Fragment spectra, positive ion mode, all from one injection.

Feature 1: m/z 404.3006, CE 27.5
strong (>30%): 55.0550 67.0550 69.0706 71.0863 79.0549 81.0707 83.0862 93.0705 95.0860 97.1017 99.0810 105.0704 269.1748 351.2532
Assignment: Likely formula C21H38O6 ([M+NH4]+, ion C21H42NO6+). Confidence 0.96.
Peak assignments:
m/z 351.2532 C21H35O4+ loss of 2 H2O + NH3
m/z 105.0704 C8H9+
m/z 99.0810 C6H11O+
m/z 97.1017 C7H13+
m/z 95.0860 C7H11+
m/z 93.0705 C7H9+
m/z 83.0862 C6H11+
m/z 81.0707 C6H9+
m/z 79.0549 C6H7+
m/z 71.0863 C5H11+
m/z 69.0706 C5H9+
m/z 67.0550 C5H7+
m/z 55.0550 C4H7+

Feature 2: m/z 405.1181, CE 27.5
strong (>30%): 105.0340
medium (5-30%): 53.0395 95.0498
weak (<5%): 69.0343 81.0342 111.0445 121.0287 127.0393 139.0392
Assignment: Likely formula C20H20O9 ([M+H]+, ion C20H21O9+). Confidence 0.75.
Peak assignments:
m/z 105.0340 C7H5O+
m/z 95.0498 C6H7O+
m/z 81.0342 C5H5O+
m/z 69.0343 C4H5O+
m/z 53.0395 C4H5+
Structure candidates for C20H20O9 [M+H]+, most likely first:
Flacourtoside B, O=Cc1cc(O)ccc1OC1OC(COC(=O)c2ccccc2)C(O)C(O)C1O: 13%
none of these: 87%

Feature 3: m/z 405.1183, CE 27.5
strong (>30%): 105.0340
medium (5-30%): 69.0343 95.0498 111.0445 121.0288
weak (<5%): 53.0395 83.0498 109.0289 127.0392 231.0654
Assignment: Likely formula C20H20O9 ([M+H]+, ion C20H21O9+). Confidence 0.75.
Peak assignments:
m/z 231.0654 C13H11O4+ loss of C7H10O5
m/z 127.0392 C6H7O3+
m/z 121.0288 C7H5O2+
m/z 111.0445 C6H7O2+
m/z 109.0289 C6H5O2+
m/z 105.0340 C7H5O+
m/z 95.0498 C6H7O+
m/z 69.0343 C4H5O+
m/z 53.0395 C4H5+
Structure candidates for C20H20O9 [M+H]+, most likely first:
Flacourtoside B, O=Cc1cc(O)ccc1OC1OC(COC(=O)c2ccccc2)C(O)C(O)C1O: 13%
none of these: 87%

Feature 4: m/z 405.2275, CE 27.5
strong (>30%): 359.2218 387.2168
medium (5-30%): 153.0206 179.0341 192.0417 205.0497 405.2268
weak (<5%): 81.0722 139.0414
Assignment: Likely formula C23H32O6 ([M+H]+, ion C23H33O6+). Confidence 0.97.
Peak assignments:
m/z 405.2268 C23H33O6+ precursor
m/z 387.2168 C23H31O5+ loss of H2O
m/z 359.2218 C22H31O4+ loss of CH2O2
m/z 205.0497 C11H9O4+
m/z 179.0341 C9H7O4+
Structure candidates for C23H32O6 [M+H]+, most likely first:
O=C(O)CCCCCCCCCCCCCc1cc(=O)c2c(O)cc(O)cc2o1 (in silico): 20%
none of these: 80%

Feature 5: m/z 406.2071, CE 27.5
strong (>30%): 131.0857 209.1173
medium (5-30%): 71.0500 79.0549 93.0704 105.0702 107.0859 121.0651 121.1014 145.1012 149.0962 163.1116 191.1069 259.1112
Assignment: Likely formula C18H28O9 ([M+NH4]+, ion C18H32NO9+). Confidence 0.96.
Peak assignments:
m/z 209.1173 C12H17O3+ loss of C6H15NO6
m/z 191.1069 C12H15O2+
m/z 163.1116 C11H15O+
m/z 149.0962 C10H13O+
m/z 145.1012 C11H13+
m/z 131.0857 C10H11+
m/z 121.1014 C9H13+
m/z 121.0651 C8H9O+
m/z 107.0859 C8H11+
m/z 105.0702 C8H9+
m/z 93.0704 C7H9+
m/z 79.0549 C6H7+
m/z 71.0500 C4H7O+
Structure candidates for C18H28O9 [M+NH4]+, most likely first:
CC=CC(CC1C(=O)CCC1CC(=O)O)OC1OC(CO)C(O)C(O)C1O: 14%
beta-Glucopyranosyl-11-hydroxyjasmonic acid, CC(C=CCC1C(=O)CCC1CC(=O)O)OC1OC(CO)C(O)C(O)C1O: 14%
O=C(O)CC1CCC(=O)C1CCC=CCOC1OC(CO)C(O)C(O)C1O: 9%
O=C(O)CC1CCC(=O)C1CC=CCCOC1C(CO)OC(O)C(O)C1O: 5%
none of these: 58%

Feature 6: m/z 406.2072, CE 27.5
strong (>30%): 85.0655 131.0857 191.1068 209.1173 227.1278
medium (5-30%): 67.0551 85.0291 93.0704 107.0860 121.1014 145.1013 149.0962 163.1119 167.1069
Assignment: C18H28O9, seen as [M+NH4]+. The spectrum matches 12:4+3O fatty acyl hexoside, O=C(O)CC1CCC(=O)C1CC=CCCOC1OC(CO)C(O)C(O)C1O (MSI level 2). No standard was run, so an isomer is possible.
Peak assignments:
m/z 227.1278 C12H19O4+ loss of C6H13NO5
m/z 209.1173 C12H17O3+ loss of C6H15NO6
m/z 191.1068 C12H15O2+
m/z 167.1069 C10H15O2+
m/z 163.1119 C11H15O+
m/z 149.0962 C10H13O+
m/z 145.1013 C11H13+
m/z 131.0857 C10H11+
m/z 121.1014 C9H13+
m/z 107.0860 C8H11+
m/z 93.0704 C7H9+
m/z 85.0655 C5H9O+
m/z 85.0291 C4H5O2+
m/z 67.0551 C5H7+

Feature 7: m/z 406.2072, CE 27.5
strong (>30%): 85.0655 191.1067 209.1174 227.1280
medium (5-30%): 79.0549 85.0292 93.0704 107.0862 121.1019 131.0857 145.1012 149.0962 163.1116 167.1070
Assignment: Level 2: 12:4+3O fatty acyl hexoside | C18H28O9 | [M+NH4]+ | O=C(O)CC1CCC(=O)C1CC=CCCOC1OC(CO)C(O)C(O)C1O Regioisomers cannot be ruled out by MS2. (Lipids and lipid-like molecules / Fatty Acyls).
Peak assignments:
m/z 227.1280 C12H19O4+ loss of C6H13NO5
m/z 209.1174 C12H17O3+ loss of C6H15NO6
m/z 191.1067 C12H15O2+
m/z 167.1070 C10H15O2+
m/z 163.1116 C11H15O+
m/z 149.0962 C10H13O+
m/z 145.1012 C11H13+
m/z 131.0857 C10H11+
m/z 121.1019 C9H13+
m/z 107.0862 C8H11+
m/z 93.0704 C7H9+
m/z 85.0655 C5H9O+
m/z 85.0292 C4H5O2+
m/z 79.0549 C6H7+

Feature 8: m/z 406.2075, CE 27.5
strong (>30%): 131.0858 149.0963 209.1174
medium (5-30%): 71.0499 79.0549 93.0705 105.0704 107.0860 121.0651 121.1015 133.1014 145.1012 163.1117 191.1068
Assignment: Likely formula C18H28O9 ([M+NH4]+, ion C18H32NO9+). Class: Fatty Acyls. Confidence 0.96.
Peak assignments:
m/z 209.1174 C12H17O3+ loss of C6H15NO6
m/z 191.1068 C12H15O2+
m/z 163.1117 C11H15O+
m/z 149.0963 C10H13O+
m/z 145.1012 C11H13+
m/z 133.1014 C10H13+
m/z 131.0858 C10H11+
m/z 121.1015 C9H13+
m/z 121.0651 C8H9O+
m/z 107.0860 C8H11+
m/z 105.0704 C8H9+
m/z 93.0705 C7H9+
m/z 79.0549 C6H7+
m/z 71.0499 C4H7O+
Structure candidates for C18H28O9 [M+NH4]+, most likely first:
CC=CC(CC1C(=O)CCC1CC(=O)O)OC1OC(CO)C(O)C(O)C1O: 14%
beta-Glucopyranosyl-11-hydroxyjasmonic acid, CC(C=CCC1C(=O)CCC1CC(=O)O)OC1OC(CO)C(O)C(O)C1O: 14%
O=C(O)CC1CCC(=O)C1CCC=CCOC1OC(CO)C(O)C(O)C1O: 9%
O=C(O)CC1CCC(=O)C1CC=CCCOC1C(CO)OC(O)C(O)C1O: 5%
none of these: 58%

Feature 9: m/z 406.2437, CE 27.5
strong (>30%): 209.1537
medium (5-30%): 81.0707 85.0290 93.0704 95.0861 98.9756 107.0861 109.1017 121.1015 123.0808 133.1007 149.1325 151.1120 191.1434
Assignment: Level 3: C19H32O8 | [M+NH4]+ | CC(=O)CCC1=C(C)C(OC2OC(CO)C(O)C(O)C2O)C(O)CC1(C)C or isomer. Compound class: Lipids and lipid-like molecules / Prenol lipids.
Peak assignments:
m/z 209.1537 C13H21O2+ loss of C6H15NO6
m/z 191.1434 C13H19O+
m/z 151.1120 C10H15O+
m/z 149.1325 C11H17+
m/z 133.1007 C10H13+
m/z 123.0808 C8H11O+
m/z 121.1015 C9H13+
m/z 109.1017 C8H13+
m/z 107.0861 C8H11+
m/z 95.0861 C7H11+
m/z 93.0704 C7H9+
m/z 85.0290 C4H5O2+
m/z 81.0707 C6H9+

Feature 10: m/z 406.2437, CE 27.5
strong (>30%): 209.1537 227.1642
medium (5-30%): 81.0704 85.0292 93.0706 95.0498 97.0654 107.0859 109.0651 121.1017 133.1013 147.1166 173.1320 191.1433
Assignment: Likely formula C19H32O8 ([M+NH4]+, ion C19H36NO8+). Confidence 0.94.
Peak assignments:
m/z 227.1642 C13H23O3+ loss of C6H13NO5
m/z 209.1537 C13H21O2+ loss of C6H15NO6
m/z 191.1433 C13H19O+
m/z 173.1320 C13H17+
m/z 147.1166 C11H15+
m/z 133.1013 C10H13+
m/z 121.1017 C9H13+
m/z 109.0651 C7H9O+
m/z 107.0859 C8H11+
m/z 97.0654 C6H9O+
m/z 95.0498 C6H7O+
m/z 93.0706 C7H9+
m/z 85.0292 C4H5O2+
m/z 81.0704 C6H9+

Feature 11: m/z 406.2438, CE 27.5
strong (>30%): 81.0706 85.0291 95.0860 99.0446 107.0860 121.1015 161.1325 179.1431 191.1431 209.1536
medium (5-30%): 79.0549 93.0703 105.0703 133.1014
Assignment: Likely formula C19H32O8 ([M+NH4]+, ion C19H36NO8+). Confidence 0.98.
Peak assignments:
m/z 209.1536 C13H21O2+ loss of C6H15NO6
m/z 191.1431 C13H19O+
m/z 179.1431 C12H19O+
m/z 161.1325 C12H17+
m/z 133.1014 C10H13+
m/z 121.1015 C9H13+
m/z 107.0860 C8H11+
m/z 105.0703 C8H9+
m/z 99.0446 C5H7O2+
m/z 95.0860 C7H11+
m/z 93.0703 C7H9+
m/z 85.0291 C4H5O2+
m/z 81.0706 C6H9+
m/z 79.0549 C6H7+

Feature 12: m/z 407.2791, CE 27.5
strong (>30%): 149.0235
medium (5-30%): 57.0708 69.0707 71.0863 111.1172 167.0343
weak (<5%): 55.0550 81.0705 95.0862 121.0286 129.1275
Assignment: Composition C24H39O5+; not identified further. Class: Benzene and substituted derivatives. Confidence 0.99.
Peak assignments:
m/z 167.0343 C8H7O4+
m/z 149.0235 C8H5O3+
m/z 121.0286 C7H5O2+
m/z 111.1172 C8H15+
m/z 95.0862 C7H11+
m/z 81.0705 C6H9+
m/z 71.0863 C5H11+
m/z 69.0707 C5H9+
m/z 57.0708 C4H9+

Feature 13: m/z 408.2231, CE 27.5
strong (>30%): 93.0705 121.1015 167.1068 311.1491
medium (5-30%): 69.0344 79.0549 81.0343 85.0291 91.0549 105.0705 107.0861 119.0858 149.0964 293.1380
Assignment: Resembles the [M+NH4]+ spectrum of [(2S,3R,4S,5S,6R)-3,4,5-trihydroxy-6-(hydroxymethyl)oxan-2-yl] (2E,6E)-8-hydroxy-2,6-dimethylocta-2,6-dienoate (CC(=CCO)CCC=C(C)C(=O)OC1OC(CO)C(O)C(O)C1O, m/z 364.1966); the precursor differs by +C2H4O. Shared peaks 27, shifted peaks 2. Likely C18H30O9, observed as [M+NH4]+. Treat the relationship as a lead only.
Peak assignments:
m/z 311.1491 C16H23O6+ loss of C2H11NO3
m/z 293.1380 C16H21O5+ loss of C2H13NO4
m/z 167.1068 C10H15O2+
m/z 149.0964 C10H13O+
m/z 121.1015 C9H13+
m/z 119.0858 C9H11+
m/z 107.0861 C8H11+
m/z 105.0705 C8H9+
m/z 93.0705 C7H9+
m/z 91.0549 C7H7+
m/z 85.0291 C4H5O2+
m/z 81.0343 C5H5O+
m/z 79.0549 C6H7+
m/z 69.0344 C4H5O+

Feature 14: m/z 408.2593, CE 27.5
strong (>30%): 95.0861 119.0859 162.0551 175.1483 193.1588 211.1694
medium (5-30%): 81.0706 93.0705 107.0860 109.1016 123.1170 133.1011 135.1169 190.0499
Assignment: Composition C19H38NO8+; not identified further. Confidence 1.00.
Peak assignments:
m/z 211.1694 C13H23O2+ loss of C6H15NO6
m/z 193.1588 C13H21O+
m/z 190.0499 C10H8NO3+
m/z 175.1483 C13H19+
m/z 162.0551 C9H8NO2+
m/z 135.1169 C10H15+
m/z 133.1011 C10H13+
m/z 123.1170 C9H15+
m/z 119.0859 C9H11+
m/z 109.1016 C8H13+
m/z 107.0860 C8H11+
m/z 95.0861 C7H11+
m/z 93.0705 C7H9+
m/z 81.0706 C6H9+

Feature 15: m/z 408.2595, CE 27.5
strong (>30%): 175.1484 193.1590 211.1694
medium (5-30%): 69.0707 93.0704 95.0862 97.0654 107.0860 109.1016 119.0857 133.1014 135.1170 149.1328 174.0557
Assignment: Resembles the [M+NH4]+ spectrum of a known compound (CC(=O)CCC1=C(C)C(OC2OC(CO)C(O)C(O)C2O)C(O)CC1(C)C, m/z 406.2435); the precursor differs by +H2. (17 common, 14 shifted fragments) Formula C19H34O8, [M+NH4]+. Treat the relationship as a lead only.
Peak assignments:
m/z 211.1694 C13H23O2+ loss of C6H15NO6
m/z 193.1590 C13H21O+
m/z 175.1484 C13H19+
m/z 149.1328 C11H17+
m/z 135.1170 C10H15+
m/z 133.1014 C10H13+
m/z 119.0857 C9H11+
m/z 109.1016 C8H13+
m/z 107.0860 C8H11+
m/z 97.0654 C6H9O+
m/z 95.0862 C7H11+
m/z 93.0704 C7H9+
m/z 69.0707 C5H9+

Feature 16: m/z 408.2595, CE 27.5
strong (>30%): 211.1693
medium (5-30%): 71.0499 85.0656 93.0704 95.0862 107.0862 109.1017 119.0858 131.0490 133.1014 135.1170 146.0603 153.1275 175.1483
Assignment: Likely formula C19H34O8 ([M+NH4]+, ion C19H38NO8+). Confidence 0.96.
Peak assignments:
m/z 211.1693 C13H23O2+ loss of C6H15NO6
m/z 175.1483 C13H19+
m/z 153.1275 C10H17O+
m/z 135.1170 C10H15+
m/z 133.1014 C10H13+
m/z 131.0490 C9H7O+
m/z 119.0858 C9H11+
m/z 109.1017 C8H13+
m/z 107.0862 C8H11+
m/z 95.0862 C7H11+
m/z 93.0704 C7H9+
m/z 85.0656 C5H9O+
m/z 71.0499 C4H7O+

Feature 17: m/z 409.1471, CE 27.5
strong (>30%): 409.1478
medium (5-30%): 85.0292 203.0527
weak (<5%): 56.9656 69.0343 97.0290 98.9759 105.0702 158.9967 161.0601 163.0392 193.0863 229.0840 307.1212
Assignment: Likely formula C18H26O9 ([M+Na]+, ion C18H26NaO9+). Confidence 0.97.
Peak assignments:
m/z 409.1478 C18H26NaO9+ precursor
m/z 229.0840 C12H14NaO3+ loss of C6H12O6
m/z 203.0527 C6H12NaO6+
m/z 193.0863 C11H13O3+
m/z 163.0392 C9H7O3+
m/z 161.0601 C10H9O2+
m/z 105.0702 C8H9+
m/z 97.0290 C5H5O2+
m/z 85.0292 C4H5O2+
m/z 69.0343 C4H5O+

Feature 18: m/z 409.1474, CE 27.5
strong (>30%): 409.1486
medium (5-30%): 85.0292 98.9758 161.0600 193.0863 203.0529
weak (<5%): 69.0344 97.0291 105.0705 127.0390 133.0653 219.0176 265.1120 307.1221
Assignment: Likely formula C18H26O9 ([M+Na]+, ion C18H26NaO9+). Confidence 0.97.
Peak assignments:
m/z 409.1486 C18H26NaO9+ precursor
m/z 203.0529 C6H12NaO6+
m/z 193.0863 C11H13O3+
m/z 161.0600 C10H9O2+
m/z 133.0653 C9H9O+
m/z 127.0390 C6H7O3+
m/z 105.0705 C8H9+
m/z 97.0291 C5H5O2+
m/z 85.0292 C4H5O2+
m/z 69.0344 C4H5O+

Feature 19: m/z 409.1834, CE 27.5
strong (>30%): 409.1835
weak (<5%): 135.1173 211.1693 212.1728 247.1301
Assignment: Likely formula C19H30O8 ([M+Na]+, ion C19H30NaO8+). Confidence 0.97.
Peak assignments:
m/z 409.1835 C19H30NaO8+ precursor
m/z 247.1301 C13H20NaO3+ loss of C6H10O5
m/z 211.1693 C13H23O2+ loss of C6H7NaO6
m/z 135.1173 C10H15+

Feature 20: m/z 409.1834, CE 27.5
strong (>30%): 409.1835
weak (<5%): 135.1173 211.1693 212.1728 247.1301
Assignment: Likely formula C19H30O8 ([M+Na]+, ion C19H30NaO8+). Confidence 0.97.
Peak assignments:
m/z 409.1835 C19H30NaO8+ precursor
m/z 247.1301 C13H20NaO3+ loss of C6H10O5
m/z 211.1693 C13H23O2+ loss of C6H7NaO6
m/z 135.1173 C10H15+

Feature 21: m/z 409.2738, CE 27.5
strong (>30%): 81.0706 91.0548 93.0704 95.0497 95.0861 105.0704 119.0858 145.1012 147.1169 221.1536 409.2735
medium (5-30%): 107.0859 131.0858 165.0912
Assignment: Composition C27H37O3+; not identified further. Class: Prenol lipids. Confidence 0.99.
Peak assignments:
m/z 409.2735 C27H37O3+ precursor
m/z 221.1536 C14H21O2+ loss of C13H16O
m/z 165.0912 C10H13O2+
m/z 147.1169 C11H15+
m/z 145.1012 C11H13+
m/z 131.0858 C10H11+
m/z 119.0858 C9H11+
m/z 107.0859 C8H11+
m/z 105.0704 C8H9+
m/z 95.0861 C7H11+
m/z 95.0497 C6H7O+
m/z 93.0704 C7H9+
m/z 91.0548 C7H7+
m/z 81.0706 C6H9+

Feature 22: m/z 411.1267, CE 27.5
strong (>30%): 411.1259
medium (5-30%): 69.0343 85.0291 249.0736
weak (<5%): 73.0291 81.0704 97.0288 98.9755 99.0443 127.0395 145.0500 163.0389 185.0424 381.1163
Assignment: Likely formula C17H24O10 ([M+Na]+, ion C17H24NaO10+). Confidence 0.95.
Peak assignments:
m/z 411.1259 C17H24NaO10+ precursor
m/z 381.1163 C16H22NaO9+ loss of CH2O
m/z 249.0736 C11H14NaO5+ loss of C6H10O5
m/z 185.0424 C6H10NaO5+
m/z 163.0389 C9H7O3+
m/z 145.0500 C6H9O4+
m/z 127.0395 C6H7O3+
m/z 99.0443 C5H7O2+
m/z 97.0288 C5H5O2+
m/z 85.0291 C4H5O2+
m/z 81.0704 C6H9+
m/z 73.0291 C3H5O2+
m/z 69.0343 C4H5O+

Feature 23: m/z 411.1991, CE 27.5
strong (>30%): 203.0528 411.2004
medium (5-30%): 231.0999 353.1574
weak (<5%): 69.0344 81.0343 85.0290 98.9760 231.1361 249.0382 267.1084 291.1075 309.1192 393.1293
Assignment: Likely formula C19H32O8 ([M+Na]+, ion C19H32NaO8+). Confidence 0.97.
Peak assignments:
m/z 411.2004 C19H32NaO8+ precursor
m/z 353.1574 C16H26NaO7+ loss of C3H6O
m/z 291.1075 C12H19O8+ loss of C7H13Na
m/z 267.1084 C10H19O8+ loss of C9H13Na
m/z 231.1361 C13H20NaO2+ loss of C6H12O6
m/z 231.0999 C12H16NaO3+ loss of C7H16O5
m/z 203.0528 C6H12NaO6+
m/z 85.0290 C4H5O2+
m/z 69.0344 C4H5O+

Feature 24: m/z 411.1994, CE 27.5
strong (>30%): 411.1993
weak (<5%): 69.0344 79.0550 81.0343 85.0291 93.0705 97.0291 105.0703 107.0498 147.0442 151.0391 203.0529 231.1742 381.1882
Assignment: Likely formula C19H32O8 ([M+Na]+, ion C19H32NaO8+). Confidence 0.99.
Peak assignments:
m/z 411.1993 C19H32NaO8+ precursor
m/z 381.1882 C18H30NaO7+ loss of CH2O
m/z 231.1742 C16H23O+ loss of C3H9NaO7
m/z 203.0529 C6H12NaO6+
m/z 151.0391 C8H7O3+
m/z 147.0442 C9H7O2+
m/z 107.0498 C7H7O+
m/z 105.0703 C8H9+
m/z 97.0291 C5H5O2+
m/z 93.0705 C7H9+
m/z 85.0291 C4H5O2+
m/z 81.0343 C5H5O+
m/z 79.0550 C6H7+
m/z 69.0344 C4H5O+

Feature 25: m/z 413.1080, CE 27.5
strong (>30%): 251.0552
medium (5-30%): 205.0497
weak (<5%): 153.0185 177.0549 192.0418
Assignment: Likely formula C18H20O11 ([M+H]+, ion C18H21O11+). Confidence 0.98.
Peak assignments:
m/z 251.0552 C12H11O6+ loss of C6H10O5
m/z 205.0497 C11H9O4+
m/z 153.0185 C7H5O4+
Structure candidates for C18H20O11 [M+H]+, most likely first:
O=C(O)CCc1cc(=O)c2c(O)cc(OC3OC(CO)C(O)C(O)C3O)cc2o1 (in silico): 12%
none of these: 88%

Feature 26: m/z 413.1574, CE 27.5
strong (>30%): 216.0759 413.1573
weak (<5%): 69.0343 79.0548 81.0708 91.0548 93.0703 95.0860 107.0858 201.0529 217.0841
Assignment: Likely formula C21H26O7 ([M+Na]+, ion C21H26NaO7+). Confidence 0.98.
Peak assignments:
m/z 413.1573 C21H26NaO7+ precursor
m/z 217.0841 C11H14NaO3+ loss of C10H12O4
m/z 216.0759 C11H13NaO3+•
m/z 201.0529 C10H10NaO3+
m/z 95.0860 C7H11+
m/z 93.0703 C7H9+
m/z 81.0708 C6H9+
Structure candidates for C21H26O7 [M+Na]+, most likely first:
C=CCc1cc(OC)c(OC(CO)C(O)c2ccc(O)c(OC)c2)c(OC)c1 (in silico): 7%
CC=Cc1cc(OC)c(OCC(O)c2cc(OC)c(O)c(OC)c2)c(OC)c1: 3%
none of these: 90%

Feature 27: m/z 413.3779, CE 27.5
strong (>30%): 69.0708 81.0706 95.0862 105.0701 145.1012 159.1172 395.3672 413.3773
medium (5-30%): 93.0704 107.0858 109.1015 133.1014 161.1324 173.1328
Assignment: Composition C29H49O+; not identified further. Confidence 1.00.
Peak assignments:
m/z 413.3773 C29H49O+ precursor
m/z 395.3672 C29H47+ loss of H2O
m/z 173.1328 C13H17+
m/z 161.1324 C12H17+
m/z 159.1172 C12H15+
m/z 145.1012 C11H13+
m/z 133.1014 C10H13+
m/z 109.1015 C8H13+
m/z 107.0858 C8H11+
m/z 105.0701 C8H9+
m/z 95.0862 C7H11+
m/z 93.0704 C7H9+
m/z 81.0706 C6H9+
m/z 69.0708 C5H9+

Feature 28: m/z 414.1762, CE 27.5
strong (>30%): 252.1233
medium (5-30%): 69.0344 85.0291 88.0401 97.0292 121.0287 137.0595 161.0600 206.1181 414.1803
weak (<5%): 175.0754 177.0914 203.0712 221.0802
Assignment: Likely formula C19H27NO9 ([M+H]+, ion C19H28NO9+). Confidence 0.91.
Peak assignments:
m/z 414.1803 C19H28NO9+ precursor
m/z 252.1233 C13H18NO4+ loss of C6H10O5
m/z 206.1181 C12H16NO2+
m/z 177.0914 C11H13O2+
m/z 175.0754 C11H11O2+
m/z 161.0600 C10H9O2+
m/z 137.0595 C8H9O2+
m/z 121.0287 C7H5O2+
m/z 97.0292 C5H5O2+
m/z 88.0401 C3H6NO2+
m/z 85.0291 C4H5O2+
m/z 69.0344 C4H5O+

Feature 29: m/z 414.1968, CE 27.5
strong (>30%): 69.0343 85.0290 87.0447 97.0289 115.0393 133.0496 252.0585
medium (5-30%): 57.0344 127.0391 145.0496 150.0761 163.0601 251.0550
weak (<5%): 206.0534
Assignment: Likely formula C16H28O11 ([M+NH4]+, ion C16H32NO11+). Confidence 0.98.
Peak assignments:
m/z 163.0601 C6H11O5+
m/z 150.0761 C5H12NO4+
m/z 145.0496 C6H9O4+
m/z 133.0496 C5H9O4+
m/z 127.0391 C6H7O3+
m/z 115.0393 C5H7O3+
m/z 97.0289 C5H5O2+
m/z 87.0447 C4H7O2+
m/z 85.0290 C4H5O2+
m/z 69.0343 C4H5O+
m/z 57.0344 C3H5O+

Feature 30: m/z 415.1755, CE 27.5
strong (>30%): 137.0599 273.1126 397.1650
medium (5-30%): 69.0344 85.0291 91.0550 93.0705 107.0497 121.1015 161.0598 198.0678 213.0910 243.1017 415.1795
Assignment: Composition C23H27O7+; not identified further. Confidence 0.99.
Peak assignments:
m/z 415.1795 C23H27O7+ precursor
m/z 397.1650 C23H25O6+ loss of H2O
m/z 273.1126 C16H17O4+ loss of C7H10O3
m/z 243.1017 C15H15O3+ loss of C8H12O4
m/z 213.0910 C14H13O2+
m/z 198.0678 C13H10O2+•
m/z 161.0598 C10H9O2+
m/z 137.0599 C8H9O2+
m/z 121.1015 C9H13+
m/z 107.0497 C7H7O+
m/z 93.0705 C7H9+
m/z 91.0550 C7H7+
m/z 85.0291 C4H5O2+
m/z 69.0344 C4H5O+

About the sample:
Study organism: Salix chienii
Acquired on: Q Exactive
Title: Reference metabolome of Salix chienii, several tissues, redundant spectra removed
